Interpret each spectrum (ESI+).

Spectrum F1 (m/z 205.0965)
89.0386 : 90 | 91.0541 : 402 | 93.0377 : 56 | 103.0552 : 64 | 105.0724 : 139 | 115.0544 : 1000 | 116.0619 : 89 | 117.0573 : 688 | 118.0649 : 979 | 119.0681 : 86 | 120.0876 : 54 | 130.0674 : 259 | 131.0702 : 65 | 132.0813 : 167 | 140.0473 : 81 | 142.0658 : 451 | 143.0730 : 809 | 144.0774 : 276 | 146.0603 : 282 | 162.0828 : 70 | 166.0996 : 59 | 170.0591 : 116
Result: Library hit: Tryptophan; C11H12N2O2; [M+H]+; NC(Cc1c[nH]c2ccccc12)C(=O)O. Compound class: Organoheterocyclic compounds / Indoles and derivatives. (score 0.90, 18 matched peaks). Elutes at 142 s.
Annotated peaks: 89.0386: C7H5+; 91.0541: C7H7+; 103.0552: C8H7+; 115.0544: C9H7+ loss of C2H6N2O2; 117.0573: C8H7N+•; 118.0649: C8H8N+ (piece *c1c[nH]c2ccccc12); 132.0813: C9H10N+ (piece *Cc1c[nH]c2ccccc12); 142.0658: C10H8N+ loss of CH5NO2; 143.0730: C10H9N+•; 146.0603: C9H8NO+ loss of C2H5NO; 170.0591: C11H8NO+ loss of H2O + NH3

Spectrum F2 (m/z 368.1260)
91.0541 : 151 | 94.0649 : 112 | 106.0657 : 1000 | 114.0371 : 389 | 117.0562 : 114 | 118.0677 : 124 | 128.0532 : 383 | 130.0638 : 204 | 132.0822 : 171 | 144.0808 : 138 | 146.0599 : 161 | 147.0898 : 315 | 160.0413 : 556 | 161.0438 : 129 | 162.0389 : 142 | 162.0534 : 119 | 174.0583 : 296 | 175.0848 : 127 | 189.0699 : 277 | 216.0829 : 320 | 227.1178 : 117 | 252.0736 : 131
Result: C16H22N3O5S+; most likely C16H21N3O5S as [M+H]+. No structure assigned. Class: Carboxylic acids and derivatives. Confidence 0.92. Elutes at 153 s.
Annotated peaks: 91.0541: C7H7+; 94.0649: C6H8N+; 106.0657: C7H8N+; 114.0371: C5H8NS+; 118.0677: C5H12NS+; 128.0532: C6H10NS+; 144.0808: C10H10N+; 146.0599: C9H8NO+; 162.0389: C5H8NO5+; 174.0583: C7H12NO2S+; 227.1178: C14H15N2O+; 252.0736: C11H12N2O5+•
Chance of each structure for C16H21N3O5S [M+H]+: 0.48 CC1(C)SC(C(NC(=O)C(N)c2ccccc2)C(=O)O)NC1C(=O)O; 0.52 something else

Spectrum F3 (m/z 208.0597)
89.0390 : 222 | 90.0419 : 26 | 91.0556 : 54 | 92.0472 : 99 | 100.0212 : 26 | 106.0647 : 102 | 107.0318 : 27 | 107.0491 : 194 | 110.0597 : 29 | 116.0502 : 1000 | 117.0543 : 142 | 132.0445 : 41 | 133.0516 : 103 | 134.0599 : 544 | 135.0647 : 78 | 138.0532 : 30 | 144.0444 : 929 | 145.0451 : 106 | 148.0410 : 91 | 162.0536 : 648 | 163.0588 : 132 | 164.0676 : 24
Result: C10H10NO4+; most likely C10H9NO4 as [M+H]+. No structure assigned. Class: Indoles and derivatives. Confidence 0.96. Elutes at 169 s.
Annotated peaks: 89.0390: C7H5+; 106.0647: C7H8N+; 107.0491: C7H7O+; 116.0502: C8H6N+ loss of C2H4O4; 132.0445: C8H6NO+ loss of C2H4O3; 133.0516: C8H7NO+•; 134.0599: C8H8NO+ loss of C2H2O3; 144.0444: C9H6NO+ loss of CH2O2 + H2O
Chance of each structure for C10H9NO4 [M+H]+: 0.14 2-(7-hydroxy-2-oxo-1,3-dihydroindol-3-yl)acetic acid, O=C(O)CC1C(=O)Nc2c(O)cccc21; 0.05 2-(6-hydroxy-2-oxo-1,3-dihydroindol-3-yl)acetic acid, O=C(O)CC1C(=O)Nc2cc(O)ccc21; 0.03 2-(5-hydroxy-2-oxo-1,3-dihydroindol-3-yl)acetic acid, O=C(O)CC1C(=O)Nc2ccc(O)cc21 (in silico); 0.78 something else

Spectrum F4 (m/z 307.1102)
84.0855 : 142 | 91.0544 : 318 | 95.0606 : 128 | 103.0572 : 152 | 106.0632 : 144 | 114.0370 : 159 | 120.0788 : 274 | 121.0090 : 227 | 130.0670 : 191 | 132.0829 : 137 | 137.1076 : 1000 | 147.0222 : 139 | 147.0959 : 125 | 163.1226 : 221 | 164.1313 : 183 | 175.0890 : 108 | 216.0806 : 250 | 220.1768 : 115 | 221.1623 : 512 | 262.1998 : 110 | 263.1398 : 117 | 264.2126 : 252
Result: The ion is C15H19N2O3S+. This ion alone may not settle the call. Confidence 0.91. Elutes at 155 s.
Annotated peaks: 91.0544: C7H7+; 95.0606: C5H7N2+; 103.0572: C5H11S+; 114.0370: C5H8NS+; 137.1076: C8H13N2+; 163.1226: C10H15N2+; 164.1313: C10H16N2+•; 175.0890: C7H15N2OS+; 263.1398: C14H19N2O3+ loss of CS

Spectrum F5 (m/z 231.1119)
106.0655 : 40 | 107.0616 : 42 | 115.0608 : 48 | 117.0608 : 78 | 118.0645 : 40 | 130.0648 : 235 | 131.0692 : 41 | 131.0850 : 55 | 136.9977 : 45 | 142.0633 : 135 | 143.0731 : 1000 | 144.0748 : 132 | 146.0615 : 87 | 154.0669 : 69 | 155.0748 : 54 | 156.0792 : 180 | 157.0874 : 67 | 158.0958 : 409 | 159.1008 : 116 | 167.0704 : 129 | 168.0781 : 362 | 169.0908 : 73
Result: Putatively Tetrahydroharman-3-carboxylic acid (C13H14N2O2, [M+H]+): CC1NC(C(=O)O)Cc2c1[nH]c1ccccc21. Class: Alkaloids and derivatives / Harmala alkaloids. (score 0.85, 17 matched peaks). Elutes at 178 s.
Annotated peaks: 118.0645: C8H8N+; 130.0648: C9H8N+ indolylmethyl (quinolinium); 131.0850: C10H11+; 143.0731: C10H9N+•; 158.0958: C11H12N+ loss of C2H3NO2

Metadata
Source: Mus musculus
Acquired on: maXis
Preparation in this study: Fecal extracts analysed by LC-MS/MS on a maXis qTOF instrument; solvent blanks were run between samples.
Method: maXis qTOF, LC-MS/MS
Time: week 1
Treatment: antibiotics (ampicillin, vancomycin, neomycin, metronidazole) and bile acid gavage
Material: feces
Title: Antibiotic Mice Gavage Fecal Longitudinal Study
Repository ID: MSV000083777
